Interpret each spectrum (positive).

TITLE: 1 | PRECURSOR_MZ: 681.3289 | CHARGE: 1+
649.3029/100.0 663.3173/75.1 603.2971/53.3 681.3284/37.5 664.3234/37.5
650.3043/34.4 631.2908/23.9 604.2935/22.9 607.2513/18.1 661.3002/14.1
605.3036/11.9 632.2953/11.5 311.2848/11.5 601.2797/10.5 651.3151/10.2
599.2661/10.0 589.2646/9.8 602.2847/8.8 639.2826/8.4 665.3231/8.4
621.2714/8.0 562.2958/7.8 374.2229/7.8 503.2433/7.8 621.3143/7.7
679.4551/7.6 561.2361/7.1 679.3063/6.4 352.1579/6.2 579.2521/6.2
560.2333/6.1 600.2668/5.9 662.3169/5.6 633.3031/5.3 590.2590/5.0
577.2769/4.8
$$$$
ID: Likely formula C39H44N4O7 ([M+H]+, ion C39H45N4O7+). Estimated probability 0.92. Eluted at 5.6 min.
Assigned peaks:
681.3284 precursor
663.3173 C39H43N4O6+ loss of H2O
649.3029 C38H41N4O6+ loss of CH4O
639.2826 C36H39N4O7+ loss of C3H6
631.2908 C38H39N4O5+ loss of CH6O2
621.2714 C36H37N4O6+ loss of C3H8O
604.2935 C38H40N2O5+•
603.2971 C37H39N4O4+ loss of C2H6O3
602.2847 C34H40N3O7+ loss of C5H5N
601.2797 C37H37N4O4+ loss of C2H8O3
599.2661 C37H35N4O4+ loss of C2H10O3
589.2646 C32H37N4O7+ loss of C7H8
562.2958 C37H40NO4+ loss of C2H5N3O3
561.2361 C30H33N4O7+ loss of C9H12
374.2229 C24H28N3O+

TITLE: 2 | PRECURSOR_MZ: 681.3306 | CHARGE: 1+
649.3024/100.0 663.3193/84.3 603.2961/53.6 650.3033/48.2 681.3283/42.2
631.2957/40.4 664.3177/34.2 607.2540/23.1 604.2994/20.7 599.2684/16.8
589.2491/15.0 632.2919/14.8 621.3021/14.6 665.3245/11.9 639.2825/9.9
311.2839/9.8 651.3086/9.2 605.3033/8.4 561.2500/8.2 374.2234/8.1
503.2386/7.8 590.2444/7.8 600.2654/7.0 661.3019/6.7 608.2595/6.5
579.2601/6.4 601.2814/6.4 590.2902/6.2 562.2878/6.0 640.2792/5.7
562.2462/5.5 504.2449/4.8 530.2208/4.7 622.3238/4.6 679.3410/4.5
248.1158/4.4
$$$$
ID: Likely formula C39H44N4O7 ([M+H]+, ion C39H45N4O7+). Estimated probability 0.93. Eluted at 5.6 min.
Assigned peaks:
681.3283 precursor
663.3193 C39H43N4O6+ loss of H2O
649.3024 C38H41N4O6+ loss of CH4O
639.2825 C36H39N4O7+ loss of C3H6
607.2540 C35H35N4O6+ loss of C4H10O
603.2961 C37H39N4O4+ loss of C2H6O3
601.2814 C37H37N4O4+ loss of C2H8O3
590.2902 C38H40NO5+ loss of CH5N3O2
579.2601 C34H35N4O5+ loss of C5H10O2
561.2500 C34H33N4O4+ loss of C5H12O3
374.2234 C24H28N3O+

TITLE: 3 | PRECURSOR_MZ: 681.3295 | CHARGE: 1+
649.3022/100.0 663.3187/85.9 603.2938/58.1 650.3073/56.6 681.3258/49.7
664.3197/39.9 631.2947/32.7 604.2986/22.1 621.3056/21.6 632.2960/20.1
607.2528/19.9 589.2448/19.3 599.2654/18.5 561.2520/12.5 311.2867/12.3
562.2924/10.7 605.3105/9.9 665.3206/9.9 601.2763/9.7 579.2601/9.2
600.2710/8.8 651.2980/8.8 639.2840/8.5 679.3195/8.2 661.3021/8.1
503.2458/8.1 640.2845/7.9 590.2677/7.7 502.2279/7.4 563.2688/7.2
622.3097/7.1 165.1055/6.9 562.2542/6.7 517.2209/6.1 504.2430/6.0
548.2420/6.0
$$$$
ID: Likely formula C39H44N4O7 ([M+H]+, ion C39H45N4O7+). Likely class: Tetrapyrroles and derivatives. Estimated probability 0.93. Eluted at 5.6 min.
Assigned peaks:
663.3187 C39H43N4O6+ loss of H2O
649.3022 C38H41N4O6+ loss of CH4O
621.3056 C37H41N4O5+ loss of C2H4O2
607.2528 C35H35N4O6+ loss of C4H10O
605.3105 C37H41N4O4+ loss of C2H4O3
603.2938 C34H41N3O7+•
599.2654 C37H35N4O4+ loss of C2H10O3
589.2448 C37H35NO6+•
579.2601 C34H35N4O5+ loss of C5H10O2
562.2924 C32H40N3O6+ loss of C7H5NO
562.2542 C31H36N3O7+ loss of C8H9N
561.2520 C36H35NO5+•
548.2420 C35H34NO5+ loss of C4H11N3O2
517.2209 C31H33O7+ loss of C8H12N4
504.2430 C36H30N3+ loss of C3H15NO7
502.2279 C36H28N3+ loss of C3H17NO7

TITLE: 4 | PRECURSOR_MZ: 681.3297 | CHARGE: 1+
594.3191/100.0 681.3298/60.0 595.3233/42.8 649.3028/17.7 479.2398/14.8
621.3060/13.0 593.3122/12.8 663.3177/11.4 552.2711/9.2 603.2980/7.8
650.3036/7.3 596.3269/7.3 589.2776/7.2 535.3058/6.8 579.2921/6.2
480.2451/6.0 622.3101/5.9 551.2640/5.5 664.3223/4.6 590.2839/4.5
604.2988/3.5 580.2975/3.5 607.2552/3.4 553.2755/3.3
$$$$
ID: Formula C39H47ClF2N2O4 ([M+H]+), rings plus double bonds: 16. No structure assigned. Eluted at 5.9 min.
Assigned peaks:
681.3298 precursor
663.3177 C39H46ClF2N2O3+ loss of H2O
649.3028 C38H44ClF2N2O3+ loss of CH4O
621.3060 C37H44ClF2N2O2+ loss of C2H4O2
603.2980 C36H44ClN2O4+ loss of C3H4F2
594.3191 C39H42F2NO2+ loss of H6ClNO2
552.2711 C36H36F2NO2+ loss of C3H12ClNO2
479.2398 C30H33F2O3+

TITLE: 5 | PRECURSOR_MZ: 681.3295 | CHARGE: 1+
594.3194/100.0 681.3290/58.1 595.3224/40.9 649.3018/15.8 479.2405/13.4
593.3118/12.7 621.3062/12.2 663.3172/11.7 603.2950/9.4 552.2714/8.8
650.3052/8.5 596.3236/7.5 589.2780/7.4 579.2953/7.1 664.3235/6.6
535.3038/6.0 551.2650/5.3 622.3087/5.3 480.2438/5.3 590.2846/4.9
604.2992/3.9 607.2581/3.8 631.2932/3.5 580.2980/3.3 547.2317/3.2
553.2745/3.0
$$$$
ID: Level 4: C37H43F3N4O5 | [M+H]+. Eluted at 6.0 min.
Assigned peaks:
681.3290 precursor
663.3172 C37H42F3N4O4+ loss of H2O
649.3018 C36H40F3N4O4+ loss of CH4O
603.2950 C35H38F3N4O2+ loss of C2H6O3
594.3194 C36H43F3NO3+ loss of CHN3O2

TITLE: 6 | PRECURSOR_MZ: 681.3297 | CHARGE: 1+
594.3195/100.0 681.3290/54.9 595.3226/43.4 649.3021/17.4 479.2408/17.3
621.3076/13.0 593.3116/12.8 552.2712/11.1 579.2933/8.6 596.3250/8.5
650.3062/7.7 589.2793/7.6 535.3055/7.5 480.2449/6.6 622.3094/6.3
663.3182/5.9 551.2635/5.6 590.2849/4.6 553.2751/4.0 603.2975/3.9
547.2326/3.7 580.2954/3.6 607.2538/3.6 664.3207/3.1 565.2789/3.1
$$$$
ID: Level 4: C32H41FN10O6 | [M+H]+. Eluted at 6.0 min.
Assigned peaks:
681.3290 precursor
663.3182 C32H40FN10O5+ loss of H2O
649.3021 C31H38FN10O5+ loss of CH4O
594.3195 C31H41FN7O4+ loss of CHN3O2

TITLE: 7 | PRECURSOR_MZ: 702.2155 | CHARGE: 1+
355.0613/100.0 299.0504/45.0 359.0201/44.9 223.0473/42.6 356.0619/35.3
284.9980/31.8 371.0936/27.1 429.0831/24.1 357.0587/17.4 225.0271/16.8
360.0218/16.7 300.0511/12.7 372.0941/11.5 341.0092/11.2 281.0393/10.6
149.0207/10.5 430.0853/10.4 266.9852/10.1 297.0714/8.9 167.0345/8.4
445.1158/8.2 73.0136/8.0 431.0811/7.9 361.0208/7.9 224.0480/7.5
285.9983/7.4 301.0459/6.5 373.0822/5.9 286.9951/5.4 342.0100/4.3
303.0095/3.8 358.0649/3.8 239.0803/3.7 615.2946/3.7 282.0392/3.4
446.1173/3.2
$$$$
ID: Ion C30H35F3N3O13+; neutral C30H34F3N3O13, RDBE 14; structure open. Eluted at 6.2 min.
Assigned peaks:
225.0271 C10H4F3N2O+
223.0473 C11H6F3N2+

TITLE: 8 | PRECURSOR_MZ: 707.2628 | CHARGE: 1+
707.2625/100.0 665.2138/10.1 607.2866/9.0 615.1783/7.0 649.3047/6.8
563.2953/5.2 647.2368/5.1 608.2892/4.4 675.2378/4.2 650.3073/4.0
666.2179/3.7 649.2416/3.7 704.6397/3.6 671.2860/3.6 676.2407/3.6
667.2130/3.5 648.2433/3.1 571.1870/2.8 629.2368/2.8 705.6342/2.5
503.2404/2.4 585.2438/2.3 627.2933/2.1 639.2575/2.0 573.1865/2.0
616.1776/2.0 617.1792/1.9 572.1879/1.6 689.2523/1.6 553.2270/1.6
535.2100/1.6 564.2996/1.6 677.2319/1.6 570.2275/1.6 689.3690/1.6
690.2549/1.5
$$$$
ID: Best formula C33H36ClFN10O5 as [M+H]+; not identified further. Eluted at 6.6 min.
Assigned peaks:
707.2625 precursor
689.2523 C33H35ClFN10O4+ loss of H2O
676.2407 C32H34ClFN10O4+•
675.2378 C32H33ClFN10O4+ loss of CH4O
671.2860 C33H36FN10O5+ loss of HCl
665.2138 C30H31ClFN10O5+ loss of C3H6
649.2416 C30H34ClN10O5+ loss of C3H3F
648.2433 C31H35ClN9O5+ loss of C2H2FN
647.2368 C31H34ClN9O5+•
627.2933 C32H36FN10O3+ loss of CHClO2
617.1792 C28H26ClN10O5+ loss of C5H11F
615.1783 C31H27ClFN7O4+•
607.2866 C32H35N10O3+ loss of CH2ClFO2

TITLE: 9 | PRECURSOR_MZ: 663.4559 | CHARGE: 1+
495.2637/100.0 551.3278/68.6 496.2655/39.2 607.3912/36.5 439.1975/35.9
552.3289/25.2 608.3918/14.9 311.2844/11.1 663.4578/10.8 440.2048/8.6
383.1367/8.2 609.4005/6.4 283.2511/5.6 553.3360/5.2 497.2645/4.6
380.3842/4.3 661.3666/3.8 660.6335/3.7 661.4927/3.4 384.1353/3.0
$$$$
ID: [M+H]+ of Tris(2,4-di-tert-butylphenyl)phosphate (C42H63O4P); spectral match. CC(C)(C)c1ccc(OP(=O)(Oc2ccc(C(C)(C)C)cc2C(C)(C)C)Oc2ccc(C(C)(C)C)cc2C(C)(C)C)c(C(C)(C)C)c1. Eluted at 8.0 min.
Assigned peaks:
663.4578 precursor
607.3912 C38H56O4P+ loss of C4H8
551.3278 C34H48O4P+ loss of C8H16

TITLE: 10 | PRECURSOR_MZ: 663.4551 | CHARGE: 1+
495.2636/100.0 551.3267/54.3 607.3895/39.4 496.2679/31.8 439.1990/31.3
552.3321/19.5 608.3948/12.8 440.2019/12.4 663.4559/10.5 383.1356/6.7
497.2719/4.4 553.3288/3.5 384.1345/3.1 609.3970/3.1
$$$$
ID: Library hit: Tris(2,4-di-tert-butylphenyl)phosphate; C42H63O4P; [M+H]+; CC(C)(C)c1ccc(OP(=O)(Oc2ccc(C(C)(C)C)cc2C(C)(C)C)Oc2ccc(C(C)(C)C)cc2C(C)(C)C)c(C(C)(C)C)c1. Eluted at 8.0 min.
Assigned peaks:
663.4559 precursor
607.3895 C38H56O4P+ loss of C4H8
551.3267 C34H48O4P+ loss of C8H16

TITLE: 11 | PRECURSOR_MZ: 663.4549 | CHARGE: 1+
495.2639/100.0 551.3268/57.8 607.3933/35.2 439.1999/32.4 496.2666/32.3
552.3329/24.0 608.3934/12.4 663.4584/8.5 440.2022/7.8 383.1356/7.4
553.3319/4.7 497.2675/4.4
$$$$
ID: Tris(2,4-di-tert-butylphenyl)phosphate, C42H63O4P, [M+H]+, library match (level 2). SMILES CC(C)(C)c1ccc(OP(=O)(Oc2ccc(C(C)(C)C)cc2C(C)(C)C)Oc2ccc(C(C)(C)C)cc2C(C)(C)C)c(C(C)(C)C)c1 Stereochemistry is not determined. Eluted at 8.1 min.
Assigned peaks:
663.4584 precursor
607.3933 C38H56O4P+ loss of C4H8
551.3268 C34H48O4P+ loss of C8H16

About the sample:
Source: Moorena bouillonii
Mass spectrometer: impact HD
Shrimp association: shrimp
Latitude and longitude as deposited: 13.44 N, 144.64 E
Setting: Guam
Extract: dichloromethane-methanol (2:1)
Material: cyanobacterial biomass
Study: Moorena bouillonii extracts
